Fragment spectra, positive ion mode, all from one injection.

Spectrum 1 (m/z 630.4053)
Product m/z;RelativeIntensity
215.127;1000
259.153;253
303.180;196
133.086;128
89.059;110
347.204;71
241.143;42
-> Ion C29H60NO13+, likely [M+NH4]+ of C29H56O13; structure open. Confidence 0.96. Elutes at 6.0 min.
Fragment ions: 89.059 C4H9O2+ | 133.086 C6H13O3+ | 215.127 C11H19O4+ | 241.143 C13H21O4+ | 259.153 C13H23O5+ | 303.180 C15H27O6+

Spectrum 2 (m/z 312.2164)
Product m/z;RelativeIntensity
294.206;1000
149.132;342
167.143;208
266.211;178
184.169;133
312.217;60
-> The ion is C17H30NO4+. Confidence 1.00. Elutes at 6.0 min.
Fragment ions: 149.132 C11H17+ | 167.143 C11H19O+ | 184.169 C11H22NO+ | 266.211 C16H28NO2+ (CH2O2 lost) | 294.206 C17H28NO3+ (H2O lost) | 312.217 C17H30NO4+ precursor

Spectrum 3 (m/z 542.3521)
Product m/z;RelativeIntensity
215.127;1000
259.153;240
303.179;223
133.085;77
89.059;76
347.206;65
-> Ion C25H52NO11+, likely [M+NH4]+ of C25H48O11; structure open. Confidence 0.94. Elutes at 5.8 min.
Fragment ions: 89.059 C4H9O2+ | 133.085 C6H13O3+ | 215.127 C11H19O4+ | 259.153 C13H23O5+

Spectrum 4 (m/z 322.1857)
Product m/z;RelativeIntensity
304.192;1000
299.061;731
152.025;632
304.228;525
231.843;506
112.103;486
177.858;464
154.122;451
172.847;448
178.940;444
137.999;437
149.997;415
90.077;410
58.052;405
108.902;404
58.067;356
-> Unassigned. Elutes at 6.1 min.

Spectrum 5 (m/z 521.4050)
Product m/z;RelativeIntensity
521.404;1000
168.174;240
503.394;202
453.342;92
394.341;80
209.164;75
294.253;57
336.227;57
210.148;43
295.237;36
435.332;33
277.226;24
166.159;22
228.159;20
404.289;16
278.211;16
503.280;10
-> Ion C29H53N4O4+, likely [M+H]+ of C29H52N4O4; structure open. Confidence 0.82. Elutes at 6.3 min.
Fragment ions: 166.159 C11H20N+ | 168.174 C11H22N+ | 209.164 C12H21N2O+ | 210.148 C12H20NO2+ | 228.159 C12H22NO3+ | 277.226 C17H29N2O+ | 278.211 C17H28NO2+ | 294.253 C17H32N3O+ | 295.237 C17H31N2O2+ | 336.227 C18H30N3O3+ | 394.341 C23H44N3O2+ | 404.289 C23H38N3O3+ | 435.332 C24H43N4O3+ (C5H10O lost) | 453.342 C24H45N4O4+ (C5H8 lost) | 503.394 C29H51N4O3+ (H2O lost) | 521.404 C29H53N4O4+ precursor

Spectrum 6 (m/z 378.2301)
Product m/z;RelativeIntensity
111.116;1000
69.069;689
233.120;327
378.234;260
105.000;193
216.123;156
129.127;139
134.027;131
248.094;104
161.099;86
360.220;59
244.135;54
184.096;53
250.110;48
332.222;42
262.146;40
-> Ion C18H36NO5S+, likely [M+H]+ of C18H35NO5S; structure open. Likely class: Carboxylic acids and derivatives. Confidence 0.95. Elutes at 6.1 min.
Fragment ions: 69.069 C5H9+ | 105.000 C3H5O2S+ | 111.116 C8H15+ | 129.127 C8H17O+ | 134.027 C4H8NO2S+ | 161.099 C8H17OS+ | 184.096 C9H14NO3+ | 216.123 C10H18NO4+ | 233.120 C11H21O3S+ | 244.135 C12H22NO2S+ | 248.094 C10H18NO4S+ | 250.110 C10H20NO4S+ | 262.146 C12H24NO3S+ | 360.220 C18H34NO4S+ (H2O lost) | 378.234 C18H36NO5S+ precursor

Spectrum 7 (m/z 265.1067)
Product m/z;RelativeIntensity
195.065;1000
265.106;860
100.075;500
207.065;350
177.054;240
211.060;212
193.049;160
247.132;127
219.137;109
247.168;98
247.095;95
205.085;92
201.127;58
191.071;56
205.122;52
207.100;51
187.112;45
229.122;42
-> The ion is C14H17O5+. Confidence 0.99. Elutes at 6.0 min.
Fragment ions: 177.054 C10H9O3+ (C4H8O2 lost) | 187.112 C13H15O+ (CH2O4 lost) | 193.049 C10H9O4+ (C4H8O lost) | 195.065 C10H11O4+ (C4H6O lost) | 205.085 C12H13O3+ (C2H4O2 lost) | 207.065 C11H11O4+ (C3H6O lost) | 211.060 C10H11O5+ (C4H6 lost) | 247.095 C14H15O4+ (H2O lost) | 265.106 C14H17O5+ precursor

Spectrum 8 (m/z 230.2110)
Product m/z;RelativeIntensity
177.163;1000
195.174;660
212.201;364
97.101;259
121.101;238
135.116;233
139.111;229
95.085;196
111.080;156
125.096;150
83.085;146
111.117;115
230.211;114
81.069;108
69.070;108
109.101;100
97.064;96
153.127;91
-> The ion is C13H28NO2+. Likely class: Fatty Acyls. Confidence 0.99. Elutes at 6.6 min.
Fragment ions: 69.070 C5H9+ | 81.069 C6H9+ | 83.085 C6H11+ | 95.085 C7H11+ | 97.064 C6H9O+ | 97.101 C7H13+ | 109.101 C8H13+ | 111.080 C7H11O+ | 111.117 C8H15+ | 121.101 C9H13+ | 125.096 C8H13O+ | 135.116 C10H15+ (C3H13NO2 lost) | 153.127 C10H17O+ (C3H11NO lost) | 177.163 C13H21+ (2 H2O + NH3 lost) | 195.174 C13H23O+ (H2O + NH3 lost) | 212.201 C13H26NO+ (H2O lost) | 230.211 C13H28NO2+ precursor

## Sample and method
Source given for the study: environmental samples
Acquired on: LTQ Orbitrap Elite
Latitude and longitude as deposited: 32.54 N, 117.12 W
Setting: coastal air
Method: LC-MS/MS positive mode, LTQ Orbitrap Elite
Material: aerosol
Site: Border Field
Project: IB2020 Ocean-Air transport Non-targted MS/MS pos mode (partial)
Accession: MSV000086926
